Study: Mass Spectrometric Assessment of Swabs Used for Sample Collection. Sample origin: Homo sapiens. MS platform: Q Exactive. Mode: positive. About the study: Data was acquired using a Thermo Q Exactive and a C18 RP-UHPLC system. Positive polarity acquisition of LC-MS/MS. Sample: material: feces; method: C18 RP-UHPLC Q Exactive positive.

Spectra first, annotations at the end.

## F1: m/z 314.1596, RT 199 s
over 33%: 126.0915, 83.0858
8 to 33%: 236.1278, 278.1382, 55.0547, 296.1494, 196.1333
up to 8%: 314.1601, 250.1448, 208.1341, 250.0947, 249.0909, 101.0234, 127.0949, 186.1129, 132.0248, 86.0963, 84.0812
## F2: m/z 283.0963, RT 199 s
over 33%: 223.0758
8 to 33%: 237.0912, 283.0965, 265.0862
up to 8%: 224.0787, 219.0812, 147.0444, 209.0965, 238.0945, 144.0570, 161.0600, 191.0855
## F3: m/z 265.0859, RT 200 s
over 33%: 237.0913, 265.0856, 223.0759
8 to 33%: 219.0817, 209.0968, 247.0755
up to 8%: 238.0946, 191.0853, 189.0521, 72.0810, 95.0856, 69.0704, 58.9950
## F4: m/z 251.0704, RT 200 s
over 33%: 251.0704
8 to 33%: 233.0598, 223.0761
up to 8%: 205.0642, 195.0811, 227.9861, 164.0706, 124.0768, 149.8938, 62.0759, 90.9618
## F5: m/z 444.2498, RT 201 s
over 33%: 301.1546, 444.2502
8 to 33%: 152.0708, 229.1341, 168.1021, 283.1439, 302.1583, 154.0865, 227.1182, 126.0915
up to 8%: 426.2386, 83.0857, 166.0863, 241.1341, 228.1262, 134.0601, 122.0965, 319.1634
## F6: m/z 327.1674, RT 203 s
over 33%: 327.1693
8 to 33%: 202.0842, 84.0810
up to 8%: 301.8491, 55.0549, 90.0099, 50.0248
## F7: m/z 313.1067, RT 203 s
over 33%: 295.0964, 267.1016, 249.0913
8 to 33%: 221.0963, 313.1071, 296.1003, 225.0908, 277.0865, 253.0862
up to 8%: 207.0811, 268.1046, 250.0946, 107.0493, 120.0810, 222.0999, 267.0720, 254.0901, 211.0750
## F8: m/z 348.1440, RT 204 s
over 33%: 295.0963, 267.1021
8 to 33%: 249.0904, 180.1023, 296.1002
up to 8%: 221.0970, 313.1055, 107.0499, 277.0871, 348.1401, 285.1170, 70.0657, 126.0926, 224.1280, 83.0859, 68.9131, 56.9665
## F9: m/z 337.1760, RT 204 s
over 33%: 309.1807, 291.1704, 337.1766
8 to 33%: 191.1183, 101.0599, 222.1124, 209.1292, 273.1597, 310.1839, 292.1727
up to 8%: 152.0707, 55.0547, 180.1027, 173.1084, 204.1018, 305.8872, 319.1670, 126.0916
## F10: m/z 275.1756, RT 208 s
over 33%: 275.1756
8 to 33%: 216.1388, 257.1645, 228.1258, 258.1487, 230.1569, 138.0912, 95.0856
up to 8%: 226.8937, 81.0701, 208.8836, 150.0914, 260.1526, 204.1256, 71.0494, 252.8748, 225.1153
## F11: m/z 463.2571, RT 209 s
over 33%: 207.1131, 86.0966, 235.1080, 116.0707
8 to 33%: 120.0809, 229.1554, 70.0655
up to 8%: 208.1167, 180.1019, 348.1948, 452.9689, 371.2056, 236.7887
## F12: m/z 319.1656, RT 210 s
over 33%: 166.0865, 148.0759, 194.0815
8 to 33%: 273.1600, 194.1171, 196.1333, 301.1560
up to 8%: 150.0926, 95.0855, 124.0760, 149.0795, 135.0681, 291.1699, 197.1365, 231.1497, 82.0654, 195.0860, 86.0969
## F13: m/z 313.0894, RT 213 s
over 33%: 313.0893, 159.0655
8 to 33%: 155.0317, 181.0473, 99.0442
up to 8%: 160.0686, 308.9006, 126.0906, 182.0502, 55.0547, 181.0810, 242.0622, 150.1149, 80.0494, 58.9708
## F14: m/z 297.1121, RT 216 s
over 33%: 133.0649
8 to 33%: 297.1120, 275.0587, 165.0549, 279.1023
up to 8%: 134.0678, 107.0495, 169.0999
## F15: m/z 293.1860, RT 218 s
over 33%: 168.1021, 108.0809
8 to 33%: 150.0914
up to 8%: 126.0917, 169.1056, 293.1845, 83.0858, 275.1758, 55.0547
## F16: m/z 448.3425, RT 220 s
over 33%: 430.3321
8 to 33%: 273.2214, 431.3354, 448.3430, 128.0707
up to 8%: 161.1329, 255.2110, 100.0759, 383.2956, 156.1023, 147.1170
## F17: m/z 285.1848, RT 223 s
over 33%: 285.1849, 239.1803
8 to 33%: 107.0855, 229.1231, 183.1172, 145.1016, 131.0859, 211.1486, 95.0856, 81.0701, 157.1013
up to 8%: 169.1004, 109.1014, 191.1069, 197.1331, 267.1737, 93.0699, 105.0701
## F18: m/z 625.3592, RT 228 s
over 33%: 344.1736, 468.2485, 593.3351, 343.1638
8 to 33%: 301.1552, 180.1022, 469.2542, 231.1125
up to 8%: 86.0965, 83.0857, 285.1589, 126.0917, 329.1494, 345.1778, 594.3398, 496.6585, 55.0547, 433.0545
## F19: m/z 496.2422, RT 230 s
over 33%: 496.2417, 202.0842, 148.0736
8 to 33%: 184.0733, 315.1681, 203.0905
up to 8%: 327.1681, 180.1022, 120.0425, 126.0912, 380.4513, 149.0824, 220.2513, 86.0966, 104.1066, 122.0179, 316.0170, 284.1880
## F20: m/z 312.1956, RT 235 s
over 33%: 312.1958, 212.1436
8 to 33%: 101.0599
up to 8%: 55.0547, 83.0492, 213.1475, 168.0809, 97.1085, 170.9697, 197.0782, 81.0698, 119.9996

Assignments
F1 (314.1596): The ion is C15H24NO6+. Class: Carboxylic acids and derivatives.
Assigned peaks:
- m/z 314.1601 C15H24NO6+ precursor
- m/z 296.1494 C15H22NO5+ (H2O lost)
- m/z 278.1382 C15H20NO4+ (2 H2O lost)
- m/z 250.1448 C14H20NO3+ (CH2O2 + H2O lost)
- m/z 236.1278 C13H18NO3+ (C2H6O3 lost)
- m/z 208.1341 C12H18NO2+
- m/z 196.1333 C11H18NO2+
- m/z 126.0915 C7H12NO+
- m/z 83.0858 C6H11+
- m/z 55.0547 C4H7+
F2 (283.0963): The ion is C17H15O4+.
Assigned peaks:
- m/z 283.0965 C17H15O4+ precursor
- m/z 265.0862 C17H13O3+ (H2O lost)
- m/z 237.0912 C16H13O2+ (CH2O2 lost)
- m/z 223.0758 C15H11O2+ (C2H4O2 lost)
- m/z 219.0812 C16H11O+ (CH2O2 + H2O lost)
- m/z 147.0444 C9H7O2+
F3 (265.0859): The ion is C17H13O3+. Class: Naphthalenes.
Assigned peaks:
- m/z 265.0856 C17H13O3+ precursor
- m/z 247.0755 C17H11O2+ (H2O lost)
- m/z 237.0913 C16H13O2+ (CO lost)
- m/z 223.0759 C15H11O2+ (C2H2O lost)
- m/z 219.0817 C16H11O+ (CH2O2 lost)
- m/z 209.0968 C15H13O+ (C2O2 lost)
- m/z 191.0853 C15H11+ (C2H2O3 lost)
F4 (251.0704): The ion is C16H11O3+.
Assigned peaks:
- m/z 251.0704 C16H11O3+ precursor
- m/z 233.0598 C16H9O2+ (H2O lost)
- m/z 223.0761 C15H11O2+ (CO lost)
- m/z 205.0642 C15H9O+ (CH2O2 lost)
- m/z 195.0811 C14H11O+ (C2O2 lost)
F5 (444.2498): Likely formula C24H33N3O5 ([M+H]+, ion C24H34N3O5+). Class: Tetrapyrroles and derivatives.
Assigned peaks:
- m/z 444.2502 C24H34N3O5+ precursor
- m/z 426.2386 C24H32N3O4+ (H2O lost)
- m/z 301.1546 C17H21N2O3+
- m/z 283.1439 C17H19N2O2+
- m/z 241.1341 C15H17N2O+
- m/z 229.1341 C14H17N2O+
- m/z 227.1182 C14H15N2O+
- m/z 168.1021 C9H14NO2+
- m/z 166.0863 C9H12NO2+
- m/z 154.0865 C8H12NO2+
- m/z 152.0708 C8H10NO2+
- m/z 134.0601 C8H8NO+
- m/z 126.0915 C7H12NO+
- m/z 83.0857 C6H11+
F6 (327.1674): The ion is C17H24N2NaO3+. Another ion of the same compound would help confirm this.
Assigned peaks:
- m/z 327.1693 C17H24N2NaO3+ precursor
- m/z 202.0842 C10H13NNaO2+
- m/z 84.0810 C5H10N+
- m/z 55.0549 C4H7+
F7 (313.1067): Likely formula C18H16O5 ([M+H]+, ion C18H17O5+).
Assigned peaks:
- m/z 313.1071 C18H17O5+ precursor
- m/z 295.0964 C18H15O4+ (H2O lost)
- m/z 277.0865 C18H13O3+ (2 H2O lost)
- m/z 267.1016 C17H15O3+ (CH2O2 lost)
- m/z 253.0862 C16H13O3+ (C2H4O2 lost)
- m/z 249.0913 C17H13O2+ (CH2O2 + H2O lost)
- m/z 225.0908 C15H13O2+ (C3H4O3 lost)
- m/z 221.0963 C16H13O+ (C2H4O4 lost)
- m/z 207.0811 C15H11O+
F8 (348.1440): Likely formula C18H18O6 ([M+NH4]+, ion C18H22NO6+).
Assigned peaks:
- m/z 295.0963 C18H15O4+ (2 H2O + NH3 lost)
- m/z 267.1021 C17H15O3+ (CH7NO3 lost)
- m/z 249.0904 C17H13O2+ (CH9NO4 lost)
- m/z 221.0970 C16H13O+
- m/z 180.1023 C10H14NO2+
F9 (337.1760): Ion C17H25N2O5+; neutral C17H24N2O5, RDBE 7; structure open.
Assigned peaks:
- m/z 337.1766 C17H25N2O5+ precursor
- m/z 309.1807 C16H25N2O4+ (CO lost)
- m/z 291.1704 C16H23N2O3+ (CH2O2 lost)
- m/z 273.1597 C16H21N2O2+ (CH2O2 + H2O lost)
- m/z 222.1124 C12H16NO3+
- m/z 209.1292 C11H17N2O2+
- m/z 191.1183 C11H15N2O+
- m/z 152.0707 C8H10NO2+
- m/z 101.0599 C5H9O2+
- m/z 55.0547 C4H7+
F10 (275.1756): The ion is C16H23N2O2+.
Assigned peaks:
- m/z 275.1756 C16H23N2O2+ precursor
- m/z 260.1526 C15H20N2O2+•
- m/z 258.1487 C16H20NO2+ (NH3 lost)
- m/z 257.1645 C16H21N2O+ (H2O lost)
- m/z 228.1258 C14H16N2O+•
- m/z 216.1388 C14H18NO+ (C2H5NO lost)
- m/z 204.1256 C12H16N2O+•
- m/z 150.0914 C9H12NO+
- m/z 138.0912 C8H12NO+
- m/z 95.0856 C7H11+
- m/z 81.0701 C6H9+
- m/z 71.0494 C4H7O+
F11 (463.2571): Likely formula C23H34N4O6 ([M+H]+, ion C23H35N4O6+). Class: Polypeptides.
Assigned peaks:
- m/z 235.1080 C12H15N2O3+
- m/z 229.1554 C11H21N2O3+
- m/z 207.1131 C11H15N2O2+
- m/z 180.1019 C10H14NO2+
- m/z 120.0809 C8H10N+
- m/z 116.0707 C5H10NO2+
- m/z 86.0966 C5H12N+
- m/z 70.0655 C4H8N+
Possible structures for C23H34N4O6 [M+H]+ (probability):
- 0.07 CCC(C)C(NC(=O)C(Cc1ccccc1)NC(=O)C(N)CO)C(=O)N1CCCC1C(=O)O (in silico)
- 0.07 CC(C)CC(NC(=O)C(Cc1ccccc1)NC(=O)C(N)CO)C(=O)N1CCCC1C(=O)O (in silico)
- 0.86 other
F12 (319.1656): Likely formula C17H22N2O4 ([M+H]+, ion C17H23N2O4+).
Assigned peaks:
- m/z 301.1560 C17H21N2O3+ (H2O lost)
- m/z 273.1600 C16H21N2O2+ (CH2O2 lost)
- m/z 196.1333 C11H18NO2+
- m/z 194.1171 C11H16NO2+
- m/z 194.0815 C10H12NO3+
- m/z 166.0865 C9H12NO2+
- m/z 148.0759 C9H10NO+
- m/z 124.0760 C7H10NO+
- m/z 95.0855 C7H11+
F13 (313.0894): Likely formula C12H18O8 ([M+Na]+, ion C12H18NaO8+).
Assigned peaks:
- m/z 313.0893 C12H18NaO8+ precursor
- m/z 181.0473 C7H10NaO4+
- m/z 159.0655 C7H11O4+
- m/z 155.0317 C5H8NaO4+
- m/z 99.0442 C5H7O2+
Possible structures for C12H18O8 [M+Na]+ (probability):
- 0.17 COC(=O)CCC(=O)OCCOC(=O)CCC(=O)OC
- 0.11 2-(2-acetyloxypropanoyloxy)ethyl 2-acetyloxypropanoate, CC(=O)OC(C)C(=O)OCCOC(=O)C(C)OC(C)=O
- 0.10 2,3-diacetyloxypropyl 2-acetyloxypropanoate, CC(=O)OCC(COC(=O)C(C)OC(C)=O)OC(C)=O
- 0.09 2-(3-acetyloxypropanoyloxy)ethyl 3-acetyloxypropanoate, CC(=O)OCCC(=O)OCCOC(=O)CCOC(C)=O
- 0.53 other
F14 (297.1121): The ion is C18H17O4+.
Assigned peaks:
- m/z 297.1120 C18H17O4+ precursor
- m/z 279.1023 C18H15O3+ (H2O lost)
- m/z 165.0549 C9H9O3+
- m/z 133.0649 C9H9O+
F15 (293.1860): The ion is C16H25N2O3+.
Assigned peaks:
- m/z 293.1845 C16H25N2O3+ precursor
- m/z 168.1021 C9H14NO2+
- m/z 150.0914 C9H12NO+
- m/z 126.0917 C7H12NO+
- m/z 108.0809 C7H10N+
- m/z 83.0858 C6H11+
F16 (448.3425): The ion is C27H46NO4+. Class: Steroids and steroid derivatives.
Assigned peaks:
- m/z 448.3430 C27H46NO4+ precursor
- m/z 430.3321 C27H44NO3+ (H2O lost)
- m/z 383.2956 C26H39O2+ (CH7NO2 lost)
- m/z 273.2214 C19H29O+
- m/z 255.2110 C19H27+
- m/z 161.1329 C12H17+
- m/z 128.0707 C6H10NO2+
- m/z 100.0759 C5H10NO+
F17 (285.1848): The ion is C19H25O2+.
Assigned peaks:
- m/z 285.1849 C19H25O2+ precursor
- m/z 267.1737 C19H23O+ (H2O lost)
- m/z 239.1803 C18H23+ (CH2O2 lost)
- m/z 229.1231 C15H17O2+ (C4H8 lost)
- m/z 211.1486 C16H19+ (C3H6O2 lost)
- m/z 197.1331 C15H17+ (C4H8O2 lost)
- m/z 191.1069 C12H15O2+ (C7H10 lost)
- m/z 183.1172 C14H15+
- m/z 169.1004 C13H13+
- m/z 157.1013 C12H13+
- m/z 145.1016 C11H13+
- m/z 131.0859 C10H11+
- m/z 109.1014 C8H13+
- m/z 107.0855 C8H11+
- m/z 105.0701 C8H9+
- m/z 95.0856 C7H11+
- m/z 93.0699 C7H9+
- m/z 81.0701 C6H9+
F18 (625.3592): Likely formula C34H48N4O7 ([M+H]+, ion C34H49N4O7+). Class: Tetrapyrroles and derivatives.
Assigned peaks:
- m/z 593.3351 C33H45N4O6+ (CH4O lost)
- m/z 468.2485 C26H34N3O5+
- m/z 344.1736 C19H24N2O4+•
- m/z 343.1638 C19H23N2O4+
- m/z 329.1494 C18H21N2O4+
- m/z 301.1552 C17H21N2O3+
- m/z 285.1589 C17H21N2O2+
- m/z 231.1125 C13H15N2O2+
- m/z 180.1022 C10H14NO2+
- m/z 126.0917 C7H12NO+
- m/z 86.0965 C5H12N+
- m/z 83.0857 C6H11+
- m/z 55.0547 C4H7+
F19 (496.2422): Unassigned.
F20 (312.1956): The ion is C20H26NO2+.
Assigned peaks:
- m/z 312.1958 C20H26NO2+ precursor
- m/z 212.1436 C15H18N+
- m/z 101.0599 C5H9O2+
- m/z 83.0492 C5H7O+
- m/z 55.0547 C4H7+
